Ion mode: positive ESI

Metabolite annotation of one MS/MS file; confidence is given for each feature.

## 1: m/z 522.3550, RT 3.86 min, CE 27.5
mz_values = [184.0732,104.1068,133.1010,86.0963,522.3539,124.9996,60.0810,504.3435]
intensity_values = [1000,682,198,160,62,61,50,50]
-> Fragments are those of a lysophosphatidylcholine. Mass fits LPC 18:1, C26H52NO7P, as [M+H]+.
Fragment ions: 60.0810 C3H10N+; 86.0963 C5H12N+; 104.1068 C5H14NO+; 124.9996 C2H6O4P+; 133.1010 C10H13+; 504.3435 C26H51NO6P+ (loss of H2O); 522.3539 precursor

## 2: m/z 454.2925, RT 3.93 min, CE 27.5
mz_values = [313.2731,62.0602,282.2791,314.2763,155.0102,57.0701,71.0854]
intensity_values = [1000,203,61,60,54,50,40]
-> Level 3: LPE 16:0 | C21H44NO7P | [M+H]+.
Fragment ions: 57.0701 C4H9+; 62.0602 C2H8NO+; 71.0854 C5H11+; 155.0102 C3H8O5P+; 282.2791 C18H36NO+; 313.2731 C19H37O3+

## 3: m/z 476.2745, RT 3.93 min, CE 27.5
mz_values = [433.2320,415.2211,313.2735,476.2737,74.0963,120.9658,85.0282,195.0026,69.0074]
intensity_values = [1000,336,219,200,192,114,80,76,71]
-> Lipid LPE 16:0 (C21H44NO7P, [M+Na]+), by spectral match. Class: lysophosphatidylethanolamine.
Fragment ions: 195.0026 C3H9NaO6P+; 313.2735 C19H37O3+; 415.2211 C19H37NaO6P+ (loss of C2H7NO); 433.2320 C19H39NaO7P+ (loss of C2H5N); 476.2737 precursor

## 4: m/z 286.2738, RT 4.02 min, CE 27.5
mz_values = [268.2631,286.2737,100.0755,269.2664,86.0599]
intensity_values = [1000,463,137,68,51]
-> Likely formula C17H35NO2 ([M+H]+, ion C17H36NO2+). (p = 0.88).
Fragment ions: 86.0599 C4H8NO+; 100.0755 C5H10NO+; 268.2631 C17H34NO+ (loss of H2O); 286.2737 precursor

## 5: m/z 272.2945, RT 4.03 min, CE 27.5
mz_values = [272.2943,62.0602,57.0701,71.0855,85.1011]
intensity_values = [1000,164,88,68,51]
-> Likely formula C17H37NO ([M+H]+, ion C17H38NO+). (p = 0.99).
Ranked candidates for C17H37NO [M+H]+: 12% CCCCCCCCCCCCCC(C)NCCO (in silico); 10% 2-pentadecoxyethanamine, CCCCCCCCCCCCCCCOCCN; 78% none of these
Fragment ions: 57.0701 C4H9+; 62.0602 C2H8NO+; 71.0855 C5H11+; 85.1011 C6H13+; 272.2943 precursor

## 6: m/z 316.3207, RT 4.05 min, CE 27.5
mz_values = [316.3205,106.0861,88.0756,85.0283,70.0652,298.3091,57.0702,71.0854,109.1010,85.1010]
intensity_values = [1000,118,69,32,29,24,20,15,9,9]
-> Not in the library, but it fragments like 2,2'-(Tetradecylimino)diethanol (CCCCCCCCCCCCCCN(CCO)CCO) offset by +14.0157 = +CH2. Ion C19H42NO2+, neutral C19H41NO2. The formula is firmer than the structure.
Fragment ions: 57.0702 C4H9+; 70.0652 C4H8N+; 71.0854 C5H11+; 85.1010 C6H13+; 88.0756 C4H10NO+; 106.0861 C4H12NO2+; 298.3091 C19H40NO+ (loss of H2O); 316.3205 precursor

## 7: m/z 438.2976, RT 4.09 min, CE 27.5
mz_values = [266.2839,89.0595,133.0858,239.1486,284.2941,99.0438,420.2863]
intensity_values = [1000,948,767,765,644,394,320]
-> Tentative: LPE O-16:1 (C21H44NO6P, [M+H]+). Belongs to ether lysophosphatidylethanolamine.
Fragment ions: 266.2839 C18H36N+; 284.2941 C18H38NO+

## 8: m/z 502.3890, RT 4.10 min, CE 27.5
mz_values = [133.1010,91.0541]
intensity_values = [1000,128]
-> The ion is best explained as C31H52NO4+.
Fragment ions: 91.0541 C7H7+; 133.1010 C10H13+

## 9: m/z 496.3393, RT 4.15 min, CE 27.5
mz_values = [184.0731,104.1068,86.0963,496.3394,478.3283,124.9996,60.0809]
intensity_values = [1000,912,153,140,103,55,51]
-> LPC 16:0, C24H50NO7P, [M+H]+; lysophosphatidylcholine by its class-specific fragments.
Fragment ions: 60.0809 C3H10N+; 86.0963 C5H12N+; 104.1068 C5H14NO+; 124.9996 C2H6O4P+; 478.3283 C24H49NO6P+ (loss of H2O); 496.3394 precursor

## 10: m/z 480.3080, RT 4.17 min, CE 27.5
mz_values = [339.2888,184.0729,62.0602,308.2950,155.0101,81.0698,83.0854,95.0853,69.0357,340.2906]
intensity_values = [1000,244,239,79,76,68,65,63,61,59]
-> Ion formula C23H47NO7P+; adduct and structure open. Likely class: Glycerophospholipids. (p = 1.00).
Fragment ions: 62.0602 C2H8NO+; 81.0698 C6H9+; 83.0854 C6H11+; 95.0853 C7H11+; 155.0101 C3H8O5P+; 308.2950 C20H38NO+; 339.2888 C21H39O3+

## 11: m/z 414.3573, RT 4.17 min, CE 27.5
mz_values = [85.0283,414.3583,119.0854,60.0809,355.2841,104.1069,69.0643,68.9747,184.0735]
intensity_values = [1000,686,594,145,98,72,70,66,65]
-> CAR 17:0, C24H47NO4, [M+H]+; acylcarnitine by its class-specific fragments.
Fragment ions: 60.0809 C3H10N+; 85.0283 C4H5O2+; 104.1069 C5H14NO+; 119.0854 C9H11+; 355.2841 C21H39O4+ (loss of C3H9N); 414.3583 precursor

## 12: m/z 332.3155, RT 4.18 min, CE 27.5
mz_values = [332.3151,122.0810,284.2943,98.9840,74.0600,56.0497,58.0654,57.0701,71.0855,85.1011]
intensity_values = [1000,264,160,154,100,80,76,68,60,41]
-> Ion formula C19H42NO3+; adduct and structure open. Another ion of the same compound would help confirm this. (p = 0.92).
Fragment ions: 56.0497 C3H6N+; 57.0701 C4H9+; 58.0654 C3H8N+; 71.0855 C5H11+; 74.0600 C3H8NO+; 85.1011 C6H13+; 122.0810 C4H12NO3+; 284.2943 C18H38NO+ (loss of CH4O2); 332.3151 precursor

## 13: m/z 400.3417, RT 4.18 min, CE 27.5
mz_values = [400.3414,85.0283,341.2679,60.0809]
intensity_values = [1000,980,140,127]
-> Ion formula C23H46NO4+; adduct and structure open. Likely class: Fatty Acyls. (p = 1.00).
Fragment ions: 60.0809 C3H10N+; 85.0283 C4H5O2+; 341.2679 C20H37O4+ (loss of C3H9N); 400.3414 precursor

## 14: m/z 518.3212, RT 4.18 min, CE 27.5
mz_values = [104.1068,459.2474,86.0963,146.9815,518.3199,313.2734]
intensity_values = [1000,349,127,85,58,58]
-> C24H50NO7P, seen as [M+Na]+: LPC 16:0.
Fragment ions: 86.0963 C5H12N+; 104.1068 C5H14NO+; 146.9815 C2H5NaO4P+; 313.2734 C19H37O3+; 459.2474 C21H41NaO7P+ (loss of C3H9N); 518.3199 precursor

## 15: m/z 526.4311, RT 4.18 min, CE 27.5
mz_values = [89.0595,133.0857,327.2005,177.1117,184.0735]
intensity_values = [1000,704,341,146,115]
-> Likely formula C27H56O8 ([M+NH4]+, ion C27H60NO8+). Likely class: Organooxygen compounds. (p = 0.98).
Ranked candidates for C27H56O8 [M+NH4]+: 19% CCCCCCCCCCCCCOCCOCCOCCOCCOCCOCCOCCO; 10% CCCCCCCCCCCC(C)OCCOCCOCCOCCOCCOCCOCCO (in silico); 71% none of these
Fragment ions: 327.2005 C14H31O8+

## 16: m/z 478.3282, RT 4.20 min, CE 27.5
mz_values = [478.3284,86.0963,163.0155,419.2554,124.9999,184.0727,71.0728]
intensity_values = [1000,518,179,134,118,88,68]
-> Ion formula C24H49NO6P+; adduct and structure open. Likely class: Glycerophospholipids. (p = 1.00).
Fragment ions: 86.0963 C5H12N+; 124.9999 C2H6O4P+; 163.0155 C5H8O4P+; 419.2554 C21H40O6P+ (loss of C3H9N); 478.3284 precursor

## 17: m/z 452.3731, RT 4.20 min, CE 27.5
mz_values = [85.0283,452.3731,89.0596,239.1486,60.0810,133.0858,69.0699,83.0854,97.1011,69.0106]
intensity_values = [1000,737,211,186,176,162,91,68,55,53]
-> Ion formula C27H50NO4+; adduct and structure open. Likely class: Fatty Acyls. (p = 1.00).
Fragment ions: 60.0810 C3H10N+; 69.0699 C5H9+; 83.0854 C6H11+; 85.0283 C4H5O2+; 97.1011 C7H13+; 452.3731 precursor

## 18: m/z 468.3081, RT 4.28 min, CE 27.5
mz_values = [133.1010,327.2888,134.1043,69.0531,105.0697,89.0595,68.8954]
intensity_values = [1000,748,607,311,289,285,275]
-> lysophosphatidylethanolamine; LPE 17:0; C22H46NO7P; [M+H]+.
Fragment ions: 89.0595 C4H9O2+; 105.0697 C8H9+; 133.1010 C10H13+; 327.2888 C20H39O3+

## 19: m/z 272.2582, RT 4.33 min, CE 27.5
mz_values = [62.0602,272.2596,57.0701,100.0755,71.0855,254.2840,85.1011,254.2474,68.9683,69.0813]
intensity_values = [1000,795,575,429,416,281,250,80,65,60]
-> Fragments are those of a N-acylethanolamine. Mass fits NAE 14:0, C16H33NO2, as [M+H]+. Branching and the place of the chain on the backbone are not determined.
Fragment ions: 57.0701 C4H9+; 62.0602 C2H8NO+; 71.0855 C5H11+; 85.1011 C6H13+; 100.0755 C5H10NO+; 254.2474 C16H32NO+ (loss of H2O); 272.2596 precursor

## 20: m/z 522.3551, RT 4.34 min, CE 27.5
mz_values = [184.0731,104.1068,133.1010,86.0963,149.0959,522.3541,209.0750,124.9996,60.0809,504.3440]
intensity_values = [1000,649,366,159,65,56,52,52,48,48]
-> Level 3: LPC 18:1 | C26H52NO7P | [M+H]+.
Fragment ions: 60.0809 C3H10N+; 86.0963 C5H12N+; 104.1068 C5H14NO+; 124.9996 C2H6O4P+; 133.1010 C10H13+; 149.0959 C10H13O+; 504.3440 C26H51NO6P+ (loss of H2O); 522.3541 precursor

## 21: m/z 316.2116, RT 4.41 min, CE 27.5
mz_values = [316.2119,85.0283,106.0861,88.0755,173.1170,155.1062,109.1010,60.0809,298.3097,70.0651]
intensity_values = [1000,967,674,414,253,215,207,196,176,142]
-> CAR 9:1;O, C16H29NO5, [M+H]+; acylcarnitine by its class-specific fragments.
Fragment ions: 60.0809 C3H10N+; 70.0651 C4H8N+; 85.0283 C4H5O2+; 88.0755 C4H10NO+; 106.0861 C4H12NO2+; 109.1010 C8H13+; 155.1062 C9H15O2+; 173.1170 C9H17O3+; 316.2119 precursor

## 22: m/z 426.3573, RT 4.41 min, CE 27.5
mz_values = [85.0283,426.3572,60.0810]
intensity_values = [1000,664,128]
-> Ion formula C25H48NO4+; adduct and structure open. (p = 1.00).
Fragment ions: 60.0810 C3H10N+; 85.0283 C4H5O2+; 426.3572 precursor

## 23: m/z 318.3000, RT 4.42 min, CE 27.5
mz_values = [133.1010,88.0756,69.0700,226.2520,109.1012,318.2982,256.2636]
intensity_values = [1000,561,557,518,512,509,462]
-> Ion formula C18H40NO3+; adduct and structure open. (p = 0.95).
Fragment ions: 69.0700 C5H9+; 88.0756 C4H10NO+; 109.1012 C8H13+; 133.1010 C10H13+; 226.2520 C15H32N+ (loss of C3H8O3); 256.2636 C16H34NO+ (loss of C2H6O2); 318.2982 precursor

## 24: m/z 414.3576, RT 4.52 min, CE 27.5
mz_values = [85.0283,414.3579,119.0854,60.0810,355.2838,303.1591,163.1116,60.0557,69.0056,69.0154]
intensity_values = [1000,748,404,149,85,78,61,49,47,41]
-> Lipid: CAR 17:0 (C24H47NO4, [M+H]+).
Fragment ions: 60.0810 C3H10N+; 85.0283 C4H5O2+; 119.0854 C9H11+; 163.1116 C11H15O+; 355.2838 C21H39O4+ (loss of C3H9N); 414.3579 precursor

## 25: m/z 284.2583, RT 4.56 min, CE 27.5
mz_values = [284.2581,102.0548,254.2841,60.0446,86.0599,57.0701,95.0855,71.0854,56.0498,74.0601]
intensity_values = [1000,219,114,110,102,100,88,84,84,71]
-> Ion formula C17H34NO2+; adduct and structure open. (p = 0.98).
Fragment ions: 56.0498 C3H6N+; 57.0701 C4H9+; 60.0446 C2H6NO+; 71.0854 C5H11+; 74.0601 C3H8NO+; 86.0599 C4H8NO+; 95.0855 C7H11+; 102.0548 C4H8NO2+; 284.2581 precursor

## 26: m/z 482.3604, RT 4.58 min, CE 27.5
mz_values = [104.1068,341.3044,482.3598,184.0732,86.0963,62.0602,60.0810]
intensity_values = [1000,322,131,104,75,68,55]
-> [M+H]+ of C24H52NO6P. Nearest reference: LPC O-16:0; the fit is partial. Class: ether lysophosphatidylcholine.
Fragment ions: 60.0810 C3H10N+; 86.0963 C5H12N+; 104.1068 C5H14NO+; 482.3598 precursor

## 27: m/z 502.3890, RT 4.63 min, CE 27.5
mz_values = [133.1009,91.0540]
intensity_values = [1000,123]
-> Level 4: C31H52NO4+.
Fragment ions: 91.0540 C7H7+; 133.1009 C10H13+

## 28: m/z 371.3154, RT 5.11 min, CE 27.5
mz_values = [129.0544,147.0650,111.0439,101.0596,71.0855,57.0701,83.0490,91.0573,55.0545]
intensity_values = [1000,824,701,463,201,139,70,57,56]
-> Neutral formula C22H42O4 ([M+H]+); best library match Di(2-ethylhexyl) adipate, SMILES CCCCC(CC)COC(=O)CCCCC(=O)OCC(CC)CCCC. Stereochemistry is not determined.
Fragment ions: 55.0545 C4H7+; 57.0701 C4H9+ (*CCCC); 71.0855 C5H11+; 83.0490 C5H7O+; 101.0596 C5H9O2+; 111.0439 C6H7O2+; 129.0544 C6H9O3+; 147.0650 C6H11O4+

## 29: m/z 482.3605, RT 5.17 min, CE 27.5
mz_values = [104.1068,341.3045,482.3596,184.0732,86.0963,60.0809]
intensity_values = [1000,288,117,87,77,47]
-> Tentative: LPC O-16:0 (C24H52NO6P, [M+H]+). Compound class: ether lysophosphatidylcholine.
Fragment ions: 60.0809 C3H10N+; 86.0963 C5H12N+; 104.1068 C5H14NO+; 482.3596 precursor

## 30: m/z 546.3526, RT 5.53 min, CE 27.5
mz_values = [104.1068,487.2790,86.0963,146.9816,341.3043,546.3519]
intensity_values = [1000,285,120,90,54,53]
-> LPC 18:0, C26H54NO7P, [M+Na]+ (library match). Branching and the place of the chain on the backbone are not determined. Class: lysophosphatidylcholine.
Fragment ions: 86.0963 C5H12N+; 104.1068 C5H14NO+; 146.9816 C2H5NaO4P+; 341.3043 C21H41O3+; 487.2790 C23H45NaO7P+ (loss of C3H9N); 546.3519 precursor
